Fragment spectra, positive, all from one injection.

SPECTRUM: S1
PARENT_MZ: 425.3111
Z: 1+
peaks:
pic 57.034 intensité 95 (C3H5O+)
pic 59.050 intensité 999 (C3H7O+)
pic 101.060 intensité 133
pic 117.091 intensité 197 (C6H13O2+)
pic 266.248 intensité 56
pic 271.910 intensité 21
Interpretation: PPG (7), C21H44O8, [M+H]+, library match (level 2). SMILES CC(O)COC(C)COC(C)COC(C)COC(C)COC(C)COC(C)CO. Compound class: Organic oxygen compounds > Organooxygen compounds. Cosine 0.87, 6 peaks. Eluted at 27 s.

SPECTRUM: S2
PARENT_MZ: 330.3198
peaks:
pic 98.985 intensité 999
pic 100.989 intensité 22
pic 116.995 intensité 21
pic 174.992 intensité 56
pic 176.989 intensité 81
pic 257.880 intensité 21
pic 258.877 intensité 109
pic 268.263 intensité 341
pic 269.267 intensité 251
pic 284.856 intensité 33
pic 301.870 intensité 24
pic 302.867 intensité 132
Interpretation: Unknown. Eluted at 27 s.

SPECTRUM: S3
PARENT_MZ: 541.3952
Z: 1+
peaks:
pic 57.034 intensité 98 (C3H5O+)
pic 59.050 intensité 999 (C3H7O+)
pic 61.932 intensité 28
pic 99.044 intensité 50 (C5H7O2+)
pic 101.060 intensité 209 (C5H9O2+)
pic 115.076 intensité 46 (C6H11O2+)
pic 117.091 intensité 201 (C6H13O2+)
pic 166.002 intensité 34
pic 172.826 intensité 28
pic 214.194 intensité 27
pic 376.892 intensité 34
pic 458.123 intensité 36
pic 533.940 intensité 34
Interpretation: [M+H]+ of C27H56O10: PPG (9), CC(O)COC(C)COC(C)COC(C)COC(C)COC(C)COC(C)COC(C)COC(C)CO, or an isomer much like it. Class: Organooxygen compounds. Eluted at 28 s.
Structure candidates for C27H56O10 [M+H]+, most likely first: PPG (9), CC(O)COC(C)COC(C)COC(C)COC(C)COC(C)COC(C)COC(C)COC(C)CO, p=47%; other, p=53%

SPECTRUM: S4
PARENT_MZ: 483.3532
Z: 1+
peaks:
pic 57.034 intensité 76 (C3H5O+)
pic 59.050 intensité 999 (C3H7O+)
pic 101.060 intensité 217
pic 115.076 intensité 25 (C6H11O2+)
pic 117.091 intensité 209 (C6H13O2+)
pic 311.256 intensité 32
Interpretation: Putatively PPG (8) (C24H50O9, [M+H]+): O(CC(C)OCC(C)O)C(C)COC(C)COC(C)COC(C)COC(C)COC(C)CO. Belongs to Organooxygen compounds. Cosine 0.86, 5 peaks. Eluted at 30 s.

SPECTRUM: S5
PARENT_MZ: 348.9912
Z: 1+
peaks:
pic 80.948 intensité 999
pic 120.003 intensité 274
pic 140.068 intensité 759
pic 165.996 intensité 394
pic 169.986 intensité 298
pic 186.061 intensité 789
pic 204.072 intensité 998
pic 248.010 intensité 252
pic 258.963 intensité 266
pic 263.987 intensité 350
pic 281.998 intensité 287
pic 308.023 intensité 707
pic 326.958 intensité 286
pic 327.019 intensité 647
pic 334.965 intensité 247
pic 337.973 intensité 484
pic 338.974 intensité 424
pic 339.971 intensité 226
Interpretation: No annotation. Eluted at 37 s.

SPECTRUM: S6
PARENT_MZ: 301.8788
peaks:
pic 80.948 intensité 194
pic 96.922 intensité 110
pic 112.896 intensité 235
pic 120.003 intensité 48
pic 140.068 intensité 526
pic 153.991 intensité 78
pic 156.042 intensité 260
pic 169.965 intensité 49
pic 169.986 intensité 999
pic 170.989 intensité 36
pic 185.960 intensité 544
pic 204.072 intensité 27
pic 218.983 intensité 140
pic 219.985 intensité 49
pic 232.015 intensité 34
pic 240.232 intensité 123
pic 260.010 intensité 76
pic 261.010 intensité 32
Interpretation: Unknown. Eluted at 39 s.

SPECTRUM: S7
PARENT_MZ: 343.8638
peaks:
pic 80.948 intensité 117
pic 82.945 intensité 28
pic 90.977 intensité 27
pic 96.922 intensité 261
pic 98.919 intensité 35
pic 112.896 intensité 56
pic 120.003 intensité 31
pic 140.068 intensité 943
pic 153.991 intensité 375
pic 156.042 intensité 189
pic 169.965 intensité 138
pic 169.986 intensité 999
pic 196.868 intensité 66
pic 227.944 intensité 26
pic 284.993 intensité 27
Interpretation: Unassigned. Eluted at 40 s.

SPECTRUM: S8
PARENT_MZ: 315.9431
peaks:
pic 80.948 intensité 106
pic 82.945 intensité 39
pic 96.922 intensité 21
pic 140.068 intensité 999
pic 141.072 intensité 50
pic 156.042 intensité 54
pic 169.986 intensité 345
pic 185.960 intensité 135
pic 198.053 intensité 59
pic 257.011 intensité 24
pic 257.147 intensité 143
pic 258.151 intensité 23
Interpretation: No confident match or formula. Eluted at 41 s.

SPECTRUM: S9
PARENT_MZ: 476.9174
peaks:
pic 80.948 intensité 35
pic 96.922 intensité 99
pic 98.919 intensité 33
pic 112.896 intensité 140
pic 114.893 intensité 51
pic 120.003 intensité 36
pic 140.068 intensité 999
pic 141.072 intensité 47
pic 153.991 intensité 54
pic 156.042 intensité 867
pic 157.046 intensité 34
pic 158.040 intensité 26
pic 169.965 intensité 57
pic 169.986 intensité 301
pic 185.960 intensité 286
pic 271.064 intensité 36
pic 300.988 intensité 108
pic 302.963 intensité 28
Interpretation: Unassigned. Eluted at 42 s.

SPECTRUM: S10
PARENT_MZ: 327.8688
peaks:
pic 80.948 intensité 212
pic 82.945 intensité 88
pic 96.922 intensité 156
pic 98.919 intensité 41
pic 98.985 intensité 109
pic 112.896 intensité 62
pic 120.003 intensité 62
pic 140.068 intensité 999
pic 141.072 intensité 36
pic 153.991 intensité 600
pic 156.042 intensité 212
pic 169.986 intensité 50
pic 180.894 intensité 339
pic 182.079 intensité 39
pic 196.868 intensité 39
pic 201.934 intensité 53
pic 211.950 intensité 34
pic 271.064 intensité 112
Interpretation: Unknown. Eluted at 43 s.

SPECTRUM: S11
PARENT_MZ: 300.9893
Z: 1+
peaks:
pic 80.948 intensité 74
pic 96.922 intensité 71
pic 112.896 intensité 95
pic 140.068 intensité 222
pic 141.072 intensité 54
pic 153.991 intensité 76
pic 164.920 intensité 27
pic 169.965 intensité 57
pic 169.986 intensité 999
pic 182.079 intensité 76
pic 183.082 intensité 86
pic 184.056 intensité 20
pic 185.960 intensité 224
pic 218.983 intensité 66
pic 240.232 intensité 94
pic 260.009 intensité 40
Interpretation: Unknown. Eluted at 44 s.

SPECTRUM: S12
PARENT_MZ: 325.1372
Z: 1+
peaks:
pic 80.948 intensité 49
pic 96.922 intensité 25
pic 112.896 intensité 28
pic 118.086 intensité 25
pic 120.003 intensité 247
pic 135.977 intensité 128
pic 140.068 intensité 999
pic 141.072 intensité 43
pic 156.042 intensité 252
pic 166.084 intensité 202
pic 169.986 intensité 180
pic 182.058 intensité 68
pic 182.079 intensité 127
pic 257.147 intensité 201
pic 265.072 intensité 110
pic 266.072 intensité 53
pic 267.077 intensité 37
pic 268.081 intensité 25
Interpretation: No confident match or formula. Eluted at 46 s.

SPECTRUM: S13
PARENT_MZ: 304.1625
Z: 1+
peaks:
pic 60.056 intensité 103
pic 70.066 intensité 58 (C4H8N+)
pic 84.081 intensité 74 (C5H10N+)
pic 114.103 intensité 92 (C5H12N3+)
pic 116.071 intensité 90 (C5H10NO2+)
pic 118.086 intensité 53 (C5H12NO2+)
pic 140.068 intensité 63
pic 158.092 intensité 141 (C6H12N3O2+)
pic 175.119 intensité 999 (C6H15N4O2+)
pic 183.113 intensité 109 (C9H15N2O2+)
pic 204.018 intensité 52
pic 222.028 intensité 56
pic 225.087 intensité 54
pic 242.161 intensité 51
pic 268.140 intensité 141 (C11H18N5O3+ (2 H2O lost))
pic 286.151 intensité 205
pic 287.133 intensité 105
pic 304.161 intensité 488 (precursor)
Interpretation: Likely formula C11H21N5O5 ([M+H]+, ion C11H22N5O5+). Class: Carboxylic acids and derivatives. Eluted at 49 s.
Structure candidates for C11H21N5O5 [M+H]+, most likely first: gamma-Glutamylarginine, N=C(N)NCCCC(NC(=O)CCC(N)C(=O)O)C(=O)O, p=45%; other, p=55%

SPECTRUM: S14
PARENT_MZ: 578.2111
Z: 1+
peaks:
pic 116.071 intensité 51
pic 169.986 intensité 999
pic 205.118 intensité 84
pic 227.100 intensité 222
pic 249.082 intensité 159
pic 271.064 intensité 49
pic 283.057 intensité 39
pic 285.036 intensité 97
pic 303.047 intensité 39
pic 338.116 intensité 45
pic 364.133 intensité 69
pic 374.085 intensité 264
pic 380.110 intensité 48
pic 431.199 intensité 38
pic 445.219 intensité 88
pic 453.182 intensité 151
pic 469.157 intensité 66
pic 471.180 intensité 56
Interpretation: Not annotated. Eluted at 51 s.

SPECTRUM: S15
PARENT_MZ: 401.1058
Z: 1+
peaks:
pic 114.025 intensité 25
pic 124.087 intensité 23
pic 127.032 intensité 799 (C5H7N2S+)
pic 128.041 intensité 77
pic 154.043 intensité 28
pic 156.059 intensité 94 (C6H10N3S+)
pic 168.077 intensité 999 (C7H10N3O2+)
pic 169.080 intensité 22
pic 170.092 intensité 148 (C7H12N3O2+)
pic 200.049 intensité 62 (C7H10N3O2S+)
pic 201.057 intensité 261
pic 202.064 intensité 463 (C7H12N3O2S+)
pic 234.036 intensité 233 (C7H12N3O2S2+)
pic 401.106 intensité 639 (precursor)
Interpretation: Likely formula C14H20N6O4S2 ([M+H]+, ion C14H21N6O4S2+). Class: Carboxylic acids and derivatives. Eluted at 53 s.
Structure candidates for C14H20N6O4S2 [M+H]+, most likely first: ovothiol A disulfide, Cn1cnc(SSc2ncn(C)c2CC(N)C(=O)O)c1CC(N)C(=O)O, p=44%; Cn1cnc(CC(N)C(=O)O)c1SSc1c(CC(N)C(=O)O)ncn1C, p=14%; other, p=42%

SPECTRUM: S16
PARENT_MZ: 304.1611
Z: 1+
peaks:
pic 60.056 intensité 91
pic 70.066 intensité 82 (C4H8N+)
pic 72.081 intensité 59 (C4H10N+)
pic 84.081 intensité 94 (C5H10N+)
pic 114.103 intensité 89 (C5H12N3+)
pic 115.087 intensité 38
pic 116.071 intensité 114 (C5H10NO2+)
pic 158.092 intensité 145 (C6H12N3O2+)
pic 175.119 intensité 999 (C6H15N4O2+)
pic 183.113 intensité 129 (C9H15N2O2+)
pic 213.969 intensité 39
pic 225.087 intensité 55
pic 242.161 intensité 58 (C10H20N5O2+ (CH2O3 lost))
pic 268.140 intensité 143
pic 269.029 intensité 70
pic 286.151 intensité 212 (C11H20N5O4+ (H2O lost))
pic 287.133 intensité 91
pic 304.161 intensité 513 (precursor)
Interpretation: Likely formula C11H21N5O5 ([M+H]+, ion C11H22N5O5+). Class: Carboxylic acids and derivatives. Eluted at 55 s.
Structure candidates for C11H21N5O5 [M+H]+, most likely first: gamma-Glutamylarginine, N=C(N)NCCCC(NC(=O)CCC(N)C(=O)O)C(=O)O, p=45%; other, p=55%

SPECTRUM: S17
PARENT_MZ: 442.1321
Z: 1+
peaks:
pic 59.061 intensité 407 (C2H7N2+)
pic 67.040 intensité 31
pic 71.061 intensité 83 (C3H7N2+)
pic 124.087 intensité 26
pic 127.033 intensité 352 (C5H7N2S+)
pic 139.032 intensité 161 (C6H7N2S+)
pic 140.040 intensité 104 (C6H8N2S+•)
pic 156.059 intensité 206 (C6H10N3S+)
pic 165.113 intensité 28
pic 166.043 intensité 95 (C7H8N3S+)
pic 168.077 intensité 104 (C7H10N3O2+)
pic 175.119 intensité 291 (C6H15N4O2+)
pic 197.085 intensité 999
pic 198.092 intensité 71
pic 202.064 intensité 349 (C7H12N3O2S+)
pic 241.075 intensité 101
pic 244.076 intensité 33
pic 340.089 intensité 47
Interpretation: The ion is C16H24N7O4S2+. Another ion of the same compound would help confirm this. Eluted at 55 s.

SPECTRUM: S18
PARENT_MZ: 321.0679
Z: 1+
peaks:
pic 118.086 intensité 35
pic 127.032 intensité 999 (C5H7N2S+)
pic 128.036 intensité 20
pic 139.032 intensité 29
pic 168.077 intensité 255 (C7H10N3O2+)
pic 170.092 intensité 47 (C7H12N3O2+)
pic 200.049 intensité 204 (C7H10N3O2S+)
pic 202.064 intensité 405 (C7H12N3O2S+)
pic 234.036 intensité 380 (C7H12N3O2S2+ (C3H5NO2 lost))
pic 275.062 intensité 23
pic 321.068 intensité 331 (precursor)
Interpretation: Likely formula C10H16N4O4S2 ([M+H]+, ion C10H17N4O4S2+). Class: Carboxylic acids and derivatives. Eluted at 55 s.
Structure candidates for C10H16N4O4S2 [M+H]+, most likely first: Cn1cnc(SSCC(N)C(=O)O)c1CC(N)C(=O)O (in silico), p=21%; other, p=79%

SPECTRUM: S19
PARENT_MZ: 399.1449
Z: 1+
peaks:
pic 56.050 intensité 46 (C3H6N+)
pic 70.066 intensité 27
pic 74.061 intensité 39 (C3H8NO+)
pic 84.081 intensité 21
pic 86.097 intensité 22
pic 97.029 intensité 296 (C5H5O2+)
pic 102.055 intensité 345 (C4H8NO2+)
pic 136.062 intensité 526
pic 145.032 intensité 49 (C6H9O2S+)
pic 163.042 intensité 31 (C6H11O3S+)
pic 250.093 intensité 999 (C10H12N5O3+ (piece *CC1OC(n2cnc3c(N)ncnc32)C(O)C1O))
pic 251.096 intensité 51
pic 267.031 intensité 153
pic 291.010 intensité 28
pic 298.097 intensité 103 (C11H16N5O3S+)
Interpretation: Neutral formula C15H22N6O5S ([M+H]+); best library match S-adenosyl-L-methionine, SMILES Nc1ncnc2c1ncn2C1OC(C[S+](C)CCC(N)C(=O)[O-])C(O)C1O. Belongs to Nucleosides, nucleotides, and analogues > 5-deoxyribonucleosides. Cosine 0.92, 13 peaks. Eluted at 56 s.

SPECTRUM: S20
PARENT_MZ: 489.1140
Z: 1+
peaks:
pic 70.066 intensité 62
pic 86.097 intensité 44 (C5H12N+)
pic 116.071 intensité 185
pic 127.032 intensité 38
pic 129.103 intensité 46
pic 175.119 intensité 51
pic 184.073 intensité 375 (C5H15NO4P+)
pic 205.118 intensité 155
pic 226.082 intensité 53 (C9H12N3O4+)
pic 258.129 intensité 35
pic 261.075 intensité 57
pic 264.039 intensité 999
pic 271.028 intensité 80
pic 280.093 intensité 39 (C12H14N3O5+)
pic 302.120 intensité 83
pic 303.086 intensité 39
pic 360.060 intensité 155 (C12H15N3O8P+)
pic 399.173 intensité 54
Interpretation: [M+H]+ of C14H26N4O11P2. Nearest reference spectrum Citicoline, C[N+](C)(C)CCOP(=O)([O-])OP(=O)(O)OCC1OC(n2ccc(N)nc2=O)C(O)C1O; the fit is partial, so an isomer is as likely. (Nucleosides, nucleotides, and analogues > Pyrimidine nucleotides). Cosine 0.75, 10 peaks. Eluted at 58 s.

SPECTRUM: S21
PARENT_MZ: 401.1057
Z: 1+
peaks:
pic 114.025 intensité 22
pic 124.087 intensité 22
pic 127.033 intensité 814 (C5H7N2S+)
pic 128.041 intensité 65
pic 154.043 intensité 24
pic 156.059 intensité 98 (C6H10N3S+)
pic 168.077 intensité 999 (C7H10N3O2+)
pic 169.080 intensité 41
pic 170.092 intensité 142 (C7H12N3O2+)
pic 200.049 intensité 56 (C7H10N3O2S+)
pic 201.056 intensité 239
pic 202.064 intensité 451 (C7H12N3O2S+)
pic 234.036 intensité 247 (C7H12N3O2S2+)
pic 401.106 intensité 612 (precursor)
Interpretation: Likely formula C14H20N6O4S2 ([M+H]+, ion C14H21N6O4S2+). Class: Carboxylic acids and derivatives. Eluted at 59 s.
Structure candidates for C14H20N6O4S2 [M+H]+, most likely first: ovothiol A disulfide, Cn1cnc(SSc2ncn(C)c2CC(N)C(=O)O)c1CC(N)C(=O)O, p=44%; Cn1cnc(CC(N)C(=O)O)c1SSc1c(CC(N)C(=O)O)ncn1C, p=14%; other, p=42%

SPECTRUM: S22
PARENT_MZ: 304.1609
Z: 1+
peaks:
pic 60.056 intensité 101
pic 70.066 intensité 114 (C4H8N+)
pic 72.081 intensité 88 (C4H10N+)
pic 84.081 intensité 123 (C5H10N+)
pic 114.103 intensité 105 (C5H12N3+)
pic 116.071 intensité 144 (C5H10NO2+)
pic 158.092 intensité 146 (C6H12N3O2+)
pic 175.119 intensité 999 (C6H15N4O2+)
pic 183.113 intensité 112 (C9H15N2O2+)
pic 189.951 intensité 60
pic 213.969 intensité 83
pic 242.161 intensité 59 (C10H20N5O2+ (CH2O3 lost))
pic 267.032 intensité 68
pic 268.140 intensité 160 (C11H18N5O3+ (2 H2O lost))
pic 269.029 intensité 98
pic 286.151 intensité 238
pic 287.133 intensité 107
pic 304.161 intensité 470 (precursor)
Interpretation: Likely formula C11H21N5O5 ([M+H]+, ion C11H22N5O5+). Class: Carboxylic acids and derivatives. Eluted at 60 s.
Structure candidates for C11H21N5O5 [M+H]+, most likely first: gamma-Glutamylarginine, N=C(N)NCCCC(NC(=O)CCC(N)C(=O)O)C(=O)O, p=45%; other, p=55%

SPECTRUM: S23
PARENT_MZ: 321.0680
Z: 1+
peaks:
pic 127.032 intensité 999 (C5H7N2S+)
pic 139.032 intensité 23
pic 154.043 intensité 22
pic 168.077 intensité 262 (C7H10N3O2+)
pic 170.092 intensité 46 (C7H12N3O2+)
pic 200.049 intensité 226 (C7H10N3O2S+)
pic 202.064 intensité 393 (C7H12N3O2S+)
pic 234.036 intensité 370 (C7H12N3O2S2+ (C3H5NO2 lost))
pic 275.062 intensité 23
pic 321.068 intensité 322 (precursor)
Interpretation: Likely formula C10H16N4O4S2 ([M+H]+, ion C10H17N4O4S2+). Class: Carboxylic acids and derivatives. Eluted at 61 s.
Structure candidates for C10H16N4O4S2 [M+H]+, most likely first: Cn1cnc(SSCC(N)C(=O)O)c1CC(N)C(=O)O (in silico), p=21%; other, p=79%

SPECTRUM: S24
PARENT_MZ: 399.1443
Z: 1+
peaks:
pic 56.050 intensité 46 (C3H6N+)
pic 70.066 intensité 35
pic 74.061 intensité 30 (C3H8NO+)
pic 84.081 intensité 27
pic 86.097 intensité 25
pic 97.029 intensité 294 (C5H5O2+)
pic 102.055 intensité 345 (C4H8NO2+)
pic 129.102 intensité 22
pic 136.062 intensité 550
pic 145.032 intensité 44 (C6H9O2S+)
pic 163.042 intensité 36
pic 202.064 intensité 27
pic 250.093 intensité 999 (C10H12N5O3+ (piece *CC1OC(n2cnc3c(N)ncnc32)C(O)C1O))
pic 251.096 intensité 58
pic 264.090 intensité 24 (C10H18NO5S+ (piece *C1OC(C[S+](C)CCC(N)C(=O)[O-])C(O)C1O))
pic 267.032 intensité 359
pic 298.097 intensité 101 (C11H16N5O3S+)
Interpretation: [M+H]+ of S-adenosyl-L-methionine (C15H22N6O5S); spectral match. C[S+](CCC(N)C(=O)[O-])CC1OC(n2cnc3c(N)ncnc32)C(O)C1O. (Nucleosides, nucleotides, and analogues > 5-deoxyribonucleosides). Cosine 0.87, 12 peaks. Eluted at 62 s.

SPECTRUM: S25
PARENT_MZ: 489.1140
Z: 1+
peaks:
pic 70.066 intensité 38
pic 84.081 intensité 28
pic 86.097 intensité 25 (C5H12N+)
pic 116.071 intensité 87
pic 129.102 intensité 21
pic 175.119 intensité 22
pic 184.073 intensité 391
pic 205.118 intensité 77
pic 226.082 intensité 56 (C9H12N3O4+ (piece *CC1OC(n2ccc(N)nc2=O)C(O)C1O))
pic 261.076 intensité 27
pic 264.039 intensité 999 (C7H11N3O6P+)
pic 265.042 intensité 34
pic 271.027 intensité 22
pic 280.093 intensité 42 (C12H14N3O5+)
pic 360.060 intensité 148 (C12H15N3O8P+)
pic 378.073 intensité 35 (C10H22NO10P2+)
Interpretation: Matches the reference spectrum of Citicoline. Formula C14H26N4O11P2, ion [M+H]+, structure C[N+](C)(C)CCOP(=O)([O-])OP(=O)(O)OCC1OC(n2ccc(N)nc2=O)C(O)C1O. Class: Nucleosides, nucleotides, and analogues / Pyrimidine nucleotides. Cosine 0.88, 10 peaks. Eluted at 64 s.

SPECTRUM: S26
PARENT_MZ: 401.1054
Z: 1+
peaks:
pic 114.025 intensité 22
pic 124.087 intensité 20
pic 127.032 intensité 760 (C5H7N2S+)
pic 128.041 intensité 70
pic 154.043 intensité 23
pic 156.059 intensité 88 (C6H10N3S+)
pic 168.077 intensité 999 (C7H10N3O2+)
pic 169.080 intensité 29
pic 170.092 intensité 154 (C7H12N3O2+)
pic 185.038 intensité 28
pic 200.049 intensité 67 (C7H10N3O2S+)
pic 201.056 intensité 225
pic 202.064 intensité 448 (C7H12N3O2S+)
pic 234.036 intensité 241
pic 356.083 intensité 25
pic 401.106 intensité 643 (precursor)
Interpretation: Likely formula C14H20N6O4S2 ([M+H]+, ion C14H21N6O4S2+). Class: Carboxylic acids and derivatives. Eluted at 64 s.
Structure candidates for C14H20N6O4S2 [M+H]+, most likely first: ovothiol A disulfide, Cn1cnc(SSc2ncn(C)c2CC(N)C(=O)O)c1CC(N)C(=O)O, p=44%; Cn1cnc(CC(N)C(=O)O)c1SSc1c(CC(N)C(=O)O)ncn1C, p=14%; other, p=42%

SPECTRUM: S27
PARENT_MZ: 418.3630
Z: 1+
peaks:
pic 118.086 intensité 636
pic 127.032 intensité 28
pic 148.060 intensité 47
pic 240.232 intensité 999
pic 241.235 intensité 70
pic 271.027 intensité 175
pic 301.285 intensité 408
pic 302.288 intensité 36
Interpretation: No annotation. Eluted at 65 s.

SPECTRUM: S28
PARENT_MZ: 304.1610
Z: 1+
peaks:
pic 60.056 intensité 99
pic 70.066 intensité 123 (C4H8N+)
pic 72.081 intensité 130 (C4H10N+)
pic 84.081 intensité 154 (C5H10N+)
pic 114.103 intensité 112 (C5H12N3+)
pic 116.071 intensité 147 (C5H10NO2+)
pic 158.092 intensité 152 (C6H12N3O2+)
pic 175.119 intensité 999 (C6H15N4O2+)
pic 183.113 intensité 118 (C9H15N2O2+)
pic 189.951 intensité 76
pic 213.969 intensité 125
pic 214.982 intensité 88
pic 242.238 intensité 127
pic 268.140 intensité 158 (C11H18N5O3+ (2 H2O lost))
pic 269.029 intensité 113
pic 286.151 intensité 221 (C11H20N5O4+ (H2O lost))
pic 287.133 intensité 109
pic 304.161 intensité 534 (precursor)
Interpretation: Likely formula C11H21N5O5 ([M+H]+, ion C11H22N5O5+). Class: Carboxylic acids and derivatives. Eluted at 66 s.
Structure candidates for C11H21N5O5 [M+H]+, most likely first: gamma-Glutamylarginine, N=C(N)NCCCC(NC(=O)CCC(N)C(=O)O)C(=O)O, p=45%; other, p=55%

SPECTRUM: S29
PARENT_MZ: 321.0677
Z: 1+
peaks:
pic 127.032 intensité 999 (C5H7N2S+)
pic 139.032 intensité 28
pic 168.077 intensité 257 (C7H10N3O2+)
pic 170.092 intensité 52 (C7H12N3O2+)
pic 200.049 intensité 216 (C7H10N3O2S+)
pic 202.064 intensité 383 (C7H12N3O2S+)
pic 234.036 intensité 371 (C7H12N3O2S2+ (C3H5NO2 lost))
pic 275.062 intensité 28
pic 321.068 intensité 311 (precursor)
Interpretation: Likely formula C10H16N4O4S2 ([M+H]+, ion C10H17N4O4S2+). Class: Carboxylic acids and derivatives. Eluted at 66 s.
Structure candidates for C10H16N4O4S2 [M+H]+, most likely first: Cn1cnc(SSCC(N)C(=O)O)c1CC(N)C(=O)O (in silico), p=21%; other, p=79%

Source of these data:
Source: Bathymodiolus childressi
Acquired on: Q Exactive
Preparation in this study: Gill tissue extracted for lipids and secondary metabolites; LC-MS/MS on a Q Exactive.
Sample: material: gill tissue
Dataset: Bathymodiolus comp
Keywords: metabolomics
